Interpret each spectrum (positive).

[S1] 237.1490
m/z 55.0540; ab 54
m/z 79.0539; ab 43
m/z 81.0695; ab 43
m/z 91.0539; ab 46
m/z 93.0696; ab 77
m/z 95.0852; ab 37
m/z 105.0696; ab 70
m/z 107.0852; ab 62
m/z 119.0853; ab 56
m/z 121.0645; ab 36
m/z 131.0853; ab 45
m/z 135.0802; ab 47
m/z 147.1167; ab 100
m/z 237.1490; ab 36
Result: Ion formula C14H21O3+; adduct and structure open. (p = 1.00). Retention time: 486 s.

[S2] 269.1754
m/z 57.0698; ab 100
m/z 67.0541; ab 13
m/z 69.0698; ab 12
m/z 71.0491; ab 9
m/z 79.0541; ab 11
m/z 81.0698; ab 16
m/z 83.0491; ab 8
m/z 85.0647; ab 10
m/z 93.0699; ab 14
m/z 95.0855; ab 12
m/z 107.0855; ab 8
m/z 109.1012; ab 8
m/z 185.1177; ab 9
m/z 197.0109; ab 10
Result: Ion formula C15H25O4+; adduct and structure open. (p = 1.00). Retention time: 499 s.

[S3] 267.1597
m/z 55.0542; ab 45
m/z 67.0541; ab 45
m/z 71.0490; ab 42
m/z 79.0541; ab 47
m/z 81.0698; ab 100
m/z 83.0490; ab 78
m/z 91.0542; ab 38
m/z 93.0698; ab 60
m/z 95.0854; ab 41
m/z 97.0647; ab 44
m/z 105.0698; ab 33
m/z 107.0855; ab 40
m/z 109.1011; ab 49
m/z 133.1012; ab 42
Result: Ion C15H23O4+, likely [M+H]+ of C15H22O4; structure open. (p = 0.71). Retention time: 482 s.

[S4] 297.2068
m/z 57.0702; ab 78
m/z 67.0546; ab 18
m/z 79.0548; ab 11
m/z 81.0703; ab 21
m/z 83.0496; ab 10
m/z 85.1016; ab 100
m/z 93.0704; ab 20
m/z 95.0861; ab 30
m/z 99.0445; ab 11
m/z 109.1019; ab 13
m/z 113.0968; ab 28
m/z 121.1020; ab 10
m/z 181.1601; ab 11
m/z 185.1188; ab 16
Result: Ion formula C17H29O4+; adduct and structure open. (p = 0.99). Retention time: 498 s.

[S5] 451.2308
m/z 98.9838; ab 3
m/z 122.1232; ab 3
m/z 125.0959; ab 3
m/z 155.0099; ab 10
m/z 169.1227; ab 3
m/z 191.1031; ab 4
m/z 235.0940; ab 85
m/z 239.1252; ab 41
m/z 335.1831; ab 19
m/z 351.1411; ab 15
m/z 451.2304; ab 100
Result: Ion C22H36NaO8+, likely [M+Na]+ of C22H36O8; structure open. (p = 0.97). Retention time: 498 s.

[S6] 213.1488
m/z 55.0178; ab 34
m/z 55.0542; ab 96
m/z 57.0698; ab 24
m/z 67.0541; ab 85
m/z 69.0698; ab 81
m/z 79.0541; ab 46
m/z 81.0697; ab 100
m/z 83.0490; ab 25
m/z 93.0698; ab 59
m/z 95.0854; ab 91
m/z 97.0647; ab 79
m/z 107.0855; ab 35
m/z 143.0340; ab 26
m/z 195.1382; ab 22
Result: Ion formula C12H21O3+; adduct and structure open. (p = 1.00). Retention time: 488 s.

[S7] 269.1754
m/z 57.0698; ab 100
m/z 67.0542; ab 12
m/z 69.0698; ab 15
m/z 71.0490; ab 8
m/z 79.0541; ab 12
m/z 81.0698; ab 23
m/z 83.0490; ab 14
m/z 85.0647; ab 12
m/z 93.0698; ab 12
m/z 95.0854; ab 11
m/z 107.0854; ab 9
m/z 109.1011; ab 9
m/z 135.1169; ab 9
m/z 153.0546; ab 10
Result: Ion C15H25O4+, likely [M+H]+ of C15H24O4; structure open. (p = 0.85). Retention time: 481 s.

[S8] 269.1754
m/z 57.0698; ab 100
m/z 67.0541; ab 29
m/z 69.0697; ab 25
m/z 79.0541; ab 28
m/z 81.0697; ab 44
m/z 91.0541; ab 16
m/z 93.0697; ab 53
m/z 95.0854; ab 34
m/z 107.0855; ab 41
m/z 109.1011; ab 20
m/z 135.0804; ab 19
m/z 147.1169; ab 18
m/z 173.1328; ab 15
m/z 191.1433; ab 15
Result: Ion formula C15H25O4+; adduct and structure open. (p = 1.00). Retention time: 486 s.

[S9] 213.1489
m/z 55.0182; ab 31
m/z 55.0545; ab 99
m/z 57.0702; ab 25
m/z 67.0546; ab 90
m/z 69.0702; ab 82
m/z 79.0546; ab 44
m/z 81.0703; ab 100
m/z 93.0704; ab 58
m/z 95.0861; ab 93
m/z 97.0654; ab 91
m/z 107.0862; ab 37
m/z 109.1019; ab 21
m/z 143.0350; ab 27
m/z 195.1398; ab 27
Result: Ion formula C12H21O3+; adduct and structure open. (p = 1.00). Retention time: 480 s.

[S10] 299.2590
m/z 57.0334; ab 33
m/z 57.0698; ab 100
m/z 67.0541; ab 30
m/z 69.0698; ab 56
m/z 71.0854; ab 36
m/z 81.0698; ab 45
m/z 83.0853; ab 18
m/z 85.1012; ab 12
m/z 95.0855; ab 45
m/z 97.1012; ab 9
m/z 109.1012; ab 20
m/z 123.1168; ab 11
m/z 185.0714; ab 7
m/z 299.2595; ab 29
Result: Ion formula C18H35O3+; adduct and structure open. Likely class: Glycerolipids. (p = 1.00). Retention time: 499 s.

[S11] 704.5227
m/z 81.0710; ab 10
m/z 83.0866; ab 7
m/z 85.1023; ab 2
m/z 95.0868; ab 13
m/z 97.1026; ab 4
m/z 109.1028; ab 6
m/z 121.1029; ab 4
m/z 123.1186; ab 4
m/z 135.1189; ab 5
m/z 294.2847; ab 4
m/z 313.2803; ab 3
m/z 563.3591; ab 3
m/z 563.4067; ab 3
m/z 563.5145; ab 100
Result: Ion formula C38H75NO8P+; adduct and structure open. Likely class: Glycerophospholipids. (p = 0.91). Retention time: 477 s.

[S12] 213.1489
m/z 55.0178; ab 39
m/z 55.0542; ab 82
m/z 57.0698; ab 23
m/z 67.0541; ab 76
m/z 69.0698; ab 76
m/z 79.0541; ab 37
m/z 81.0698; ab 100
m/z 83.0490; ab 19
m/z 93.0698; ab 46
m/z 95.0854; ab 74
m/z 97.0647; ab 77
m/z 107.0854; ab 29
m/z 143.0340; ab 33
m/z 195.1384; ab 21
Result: Ion formula C12H21O3+; adduct and structure open. (p = 1.00). Retention time: 496 s.

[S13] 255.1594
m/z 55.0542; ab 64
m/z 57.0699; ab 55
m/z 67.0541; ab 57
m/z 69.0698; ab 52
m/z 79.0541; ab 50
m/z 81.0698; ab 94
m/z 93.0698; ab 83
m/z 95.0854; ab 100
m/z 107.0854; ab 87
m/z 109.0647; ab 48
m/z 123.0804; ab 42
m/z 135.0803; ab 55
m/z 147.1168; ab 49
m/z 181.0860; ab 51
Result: Ion formula C14H23O4+; adduct and structure open. (p = 0.99). Retention time: 485 s.

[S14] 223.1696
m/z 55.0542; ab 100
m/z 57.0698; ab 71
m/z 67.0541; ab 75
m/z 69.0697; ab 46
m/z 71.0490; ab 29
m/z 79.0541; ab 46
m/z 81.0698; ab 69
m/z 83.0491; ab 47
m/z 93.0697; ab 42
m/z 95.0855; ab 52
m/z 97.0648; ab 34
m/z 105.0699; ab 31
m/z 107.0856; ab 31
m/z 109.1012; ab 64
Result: Ion formula C14H23O2+; adduct and structure open. (p = 1.00). Retention time: 490 s.

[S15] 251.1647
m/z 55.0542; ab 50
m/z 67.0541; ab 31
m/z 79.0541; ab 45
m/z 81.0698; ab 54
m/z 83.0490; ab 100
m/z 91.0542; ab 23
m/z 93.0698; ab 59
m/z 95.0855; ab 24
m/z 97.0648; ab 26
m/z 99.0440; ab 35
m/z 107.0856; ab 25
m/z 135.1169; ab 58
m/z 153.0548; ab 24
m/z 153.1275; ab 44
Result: Level 3: related to the [M+H-H2O]+ ion of Dihydrojasmonic Acid, CCCCCC1C(=O)CCC1CC(=O)O, with +C3H4O (+56.0262 Da). Ion formula C15H23O3+. The formula is firmer than the structure. Retention time: 499 s.

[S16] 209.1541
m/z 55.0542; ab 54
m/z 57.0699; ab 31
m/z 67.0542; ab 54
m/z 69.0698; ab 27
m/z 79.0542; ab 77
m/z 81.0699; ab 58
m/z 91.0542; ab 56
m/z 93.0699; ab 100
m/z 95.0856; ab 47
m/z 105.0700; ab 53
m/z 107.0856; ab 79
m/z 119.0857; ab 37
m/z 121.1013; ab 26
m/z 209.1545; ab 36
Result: Ion formula C13H21O2+; adduct and structure open. (p = 1.00). Retention time: 498 s.

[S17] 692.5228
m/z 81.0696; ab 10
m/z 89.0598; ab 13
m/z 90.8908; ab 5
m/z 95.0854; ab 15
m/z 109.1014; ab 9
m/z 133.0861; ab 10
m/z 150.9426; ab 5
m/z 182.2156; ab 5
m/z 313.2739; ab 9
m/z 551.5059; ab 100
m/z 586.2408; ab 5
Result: Lipid: PE 32:0 (C37H74NO8P, [M+H]+). Sum composition; the individual chains are not resolved. Retention time: 497 s.

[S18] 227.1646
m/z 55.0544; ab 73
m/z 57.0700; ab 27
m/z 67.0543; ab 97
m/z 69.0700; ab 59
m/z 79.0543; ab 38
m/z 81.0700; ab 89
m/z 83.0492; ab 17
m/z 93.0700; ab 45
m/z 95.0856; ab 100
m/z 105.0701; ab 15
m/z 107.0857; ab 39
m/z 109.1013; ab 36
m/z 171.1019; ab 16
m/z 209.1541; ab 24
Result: Level 3: related to FA 18:3;O, with -C5H8 (-68.0626 Da). That gives C13H22O3 ([M+H]+). Treat the relationship as a lead only. Retention time: 491 s.

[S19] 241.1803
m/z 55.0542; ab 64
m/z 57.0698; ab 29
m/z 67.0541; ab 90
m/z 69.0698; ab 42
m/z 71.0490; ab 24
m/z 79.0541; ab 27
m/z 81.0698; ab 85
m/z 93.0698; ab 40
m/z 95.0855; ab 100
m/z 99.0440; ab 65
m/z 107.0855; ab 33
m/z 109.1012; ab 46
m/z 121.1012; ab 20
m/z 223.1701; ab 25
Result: Ion formula C14H25O3+; adduct and structure open. (p = 1.00). Retention time: 484 s.

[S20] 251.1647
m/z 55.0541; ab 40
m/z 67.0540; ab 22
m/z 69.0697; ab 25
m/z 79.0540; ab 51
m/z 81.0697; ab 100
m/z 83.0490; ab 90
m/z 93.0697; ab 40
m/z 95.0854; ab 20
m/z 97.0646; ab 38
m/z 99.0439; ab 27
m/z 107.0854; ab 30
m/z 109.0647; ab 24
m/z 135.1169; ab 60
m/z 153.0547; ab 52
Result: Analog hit: Dihydrojasmonic Acid | CCCCCC1C(=O)CCC1CC(=O)O | [M+H-H2O]+ | delta +56.0262 | +C3H4O. Ion formula C15H23O3+. Treat the relationship as a lead only. Retention time: 479 s.

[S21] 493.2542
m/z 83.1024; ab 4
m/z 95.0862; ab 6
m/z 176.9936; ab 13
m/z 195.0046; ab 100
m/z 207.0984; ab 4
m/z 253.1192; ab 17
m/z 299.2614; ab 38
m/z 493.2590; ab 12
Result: [M+Na]+ of LPG 15:0, C21H43O9P. (p = 0.91). Retention time: 479 s.

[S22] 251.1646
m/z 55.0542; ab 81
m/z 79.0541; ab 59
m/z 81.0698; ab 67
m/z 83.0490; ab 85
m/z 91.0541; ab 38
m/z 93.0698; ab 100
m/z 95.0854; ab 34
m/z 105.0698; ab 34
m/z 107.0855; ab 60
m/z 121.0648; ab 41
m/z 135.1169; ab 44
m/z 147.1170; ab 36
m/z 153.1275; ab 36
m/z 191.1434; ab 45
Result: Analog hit: 2-(6-hydroxy-6-methyloctyl)-2H-furan-5-one | CCC(C)(O)CCCCCC1C=CC(=O)O1 | [M+H-H2O]+ | delta +42.0106 | +C2H2O. That gives C15H23O3+. Reads as an acetyl group added. Treat the relationship as a lead only. Retention time: 487 s.

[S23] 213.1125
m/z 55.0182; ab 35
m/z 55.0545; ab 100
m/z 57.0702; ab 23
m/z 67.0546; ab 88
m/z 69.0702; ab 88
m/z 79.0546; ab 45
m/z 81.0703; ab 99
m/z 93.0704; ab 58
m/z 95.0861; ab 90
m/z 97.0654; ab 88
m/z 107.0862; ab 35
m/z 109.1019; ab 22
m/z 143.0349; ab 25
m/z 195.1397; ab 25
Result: Ion formula C11H17O4+; adduct and structure open. (p = 1.00). Retention time: 490 s.

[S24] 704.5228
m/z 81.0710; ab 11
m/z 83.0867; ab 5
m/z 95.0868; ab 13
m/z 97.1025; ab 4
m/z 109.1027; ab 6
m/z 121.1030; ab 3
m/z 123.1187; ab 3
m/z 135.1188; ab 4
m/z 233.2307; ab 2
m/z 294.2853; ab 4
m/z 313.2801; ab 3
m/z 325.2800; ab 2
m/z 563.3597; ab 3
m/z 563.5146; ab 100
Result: Ion formula C38H75NO8P+; adduct and structure open. Likely class: Glycerophospholipids. (p = 0.91). Retention time: 496 s.

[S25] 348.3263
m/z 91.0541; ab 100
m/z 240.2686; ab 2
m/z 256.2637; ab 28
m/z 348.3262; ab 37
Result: Ion C23H42NO+, likely [M]+ of C23H42NO; structure open. Likely class: Benzene and substituted derivatives. (p = 0.90). Retention time: 492 s.
Candidates for C23H42NO [M]+, with the chance of each: CCCCCCCCCCCCC(O)C[N+](C)(C)Cc1ccccc1 (in silico) 16%; other 84%

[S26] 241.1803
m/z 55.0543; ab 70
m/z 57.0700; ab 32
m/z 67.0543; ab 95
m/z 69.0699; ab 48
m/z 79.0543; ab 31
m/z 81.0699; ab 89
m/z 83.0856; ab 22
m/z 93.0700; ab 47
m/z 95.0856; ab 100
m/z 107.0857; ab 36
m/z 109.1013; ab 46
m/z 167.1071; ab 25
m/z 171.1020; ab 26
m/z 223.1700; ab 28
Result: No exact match. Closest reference: 12-Hydroxy lauric acid, O=C(O)CCCCCCCCCCCO ([M+H-H2O]+ 199.1693), shifted by +42.0106 (+C2H2O). Ion formula C14H25O3+. The formula is firmer than the structure. Retention time: 489 s.

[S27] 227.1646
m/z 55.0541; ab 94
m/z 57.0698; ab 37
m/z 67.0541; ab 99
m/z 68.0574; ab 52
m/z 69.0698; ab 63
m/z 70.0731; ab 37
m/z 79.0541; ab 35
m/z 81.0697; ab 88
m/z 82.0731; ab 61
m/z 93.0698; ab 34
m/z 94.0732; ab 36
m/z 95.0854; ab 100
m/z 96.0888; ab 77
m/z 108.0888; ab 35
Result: Ion C13H23O3+, likely [M+H]+ of C13H22O3; structure open. (p = 0.90). Retention time: 496 s.

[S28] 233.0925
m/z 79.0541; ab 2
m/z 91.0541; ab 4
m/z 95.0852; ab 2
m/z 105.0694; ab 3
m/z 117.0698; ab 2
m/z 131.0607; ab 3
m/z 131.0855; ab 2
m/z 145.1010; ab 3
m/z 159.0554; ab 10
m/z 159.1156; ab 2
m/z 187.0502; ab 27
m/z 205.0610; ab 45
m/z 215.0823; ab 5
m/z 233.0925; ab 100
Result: nalidixic acid, C12H12N2O3, [M+H]+, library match (level 2). SMILES Cc1ccc2c(=O)c(C(=O)O)cn(CC)c2n1. (Organoheterocyclic compounds > Diazanaphthalenes). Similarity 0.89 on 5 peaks. Retention time: 493 s.

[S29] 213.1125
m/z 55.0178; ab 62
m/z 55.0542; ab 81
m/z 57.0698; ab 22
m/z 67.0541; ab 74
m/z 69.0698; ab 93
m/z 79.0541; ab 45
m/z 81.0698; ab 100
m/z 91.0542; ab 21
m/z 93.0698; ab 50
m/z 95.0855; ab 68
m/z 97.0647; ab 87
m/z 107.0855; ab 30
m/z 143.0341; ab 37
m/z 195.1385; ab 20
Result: Ion formula C11H17O4+; adduct and structure open. (p = 1.00). Retention time: 497 s.

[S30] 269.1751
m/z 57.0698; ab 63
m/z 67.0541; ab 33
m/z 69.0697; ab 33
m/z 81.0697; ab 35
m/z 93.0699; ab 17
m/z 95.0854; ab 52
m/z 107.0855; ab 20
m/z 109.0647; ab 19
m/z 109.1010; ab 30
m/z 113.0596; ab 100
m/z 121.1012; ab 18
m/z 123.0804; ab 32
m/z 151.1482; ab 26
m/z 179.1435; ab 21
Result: Ion C15H25O4+, likely [M+H]+ of C15H24O4; structure open. (p = 0.87). Retention time: 476 s.

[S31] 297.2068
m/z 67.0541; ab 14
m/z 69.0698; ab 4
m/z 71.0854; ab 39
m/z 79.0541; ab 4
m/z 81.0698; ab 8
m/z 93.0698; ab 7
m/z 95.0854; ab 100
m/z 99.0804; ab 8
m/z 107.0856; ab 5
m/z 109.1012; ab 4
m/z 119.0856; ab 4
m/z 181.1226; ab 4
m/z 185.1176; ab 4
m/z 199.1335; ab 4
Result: Ion formula C17H29O4+; adduct and structure open. (p = 0.99). Retention time: 481 s.

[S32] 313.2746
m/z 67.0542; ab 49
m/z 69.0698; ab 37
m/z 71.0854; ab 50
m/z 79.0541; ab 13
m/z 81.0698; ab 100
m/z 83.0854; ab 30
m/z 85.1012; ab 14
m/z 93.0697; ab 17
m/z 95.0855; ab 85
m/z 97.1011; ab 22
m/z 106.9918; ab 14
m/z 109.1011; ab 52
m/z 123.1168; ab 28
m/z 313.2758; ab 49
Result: Ion formula C19H37O3+; adduct and structure open. Likely class: Glycerolipids. (p = 1.00). Retention time: 499 s.

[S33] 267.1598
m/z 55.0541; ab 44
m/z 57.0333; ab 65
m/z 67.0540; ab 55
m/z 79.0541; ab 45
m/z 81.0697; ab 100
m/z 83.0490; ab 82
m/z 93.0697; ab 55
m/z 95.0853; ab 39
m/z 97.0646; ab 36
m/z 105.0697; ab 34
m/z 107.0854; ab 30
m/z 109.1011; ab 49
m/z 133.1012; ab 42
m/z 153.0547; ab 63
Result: Level 3: related to the [M+H]+ ion of Jasmonic acid, CCC=CCC1C(=O)CCC1CC(=O)O, with +C3H4O (+56.0262 Da). So [M+H]+ of C15H22O4. The link is tentative. Retention time: 493 s.

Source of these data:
Species: Streptomyces coelicolor
Instrument: Orbitrap ID-X
Extract: ethyl acetate
Method: Orbitrap ID-X LC-MS/MS
Study: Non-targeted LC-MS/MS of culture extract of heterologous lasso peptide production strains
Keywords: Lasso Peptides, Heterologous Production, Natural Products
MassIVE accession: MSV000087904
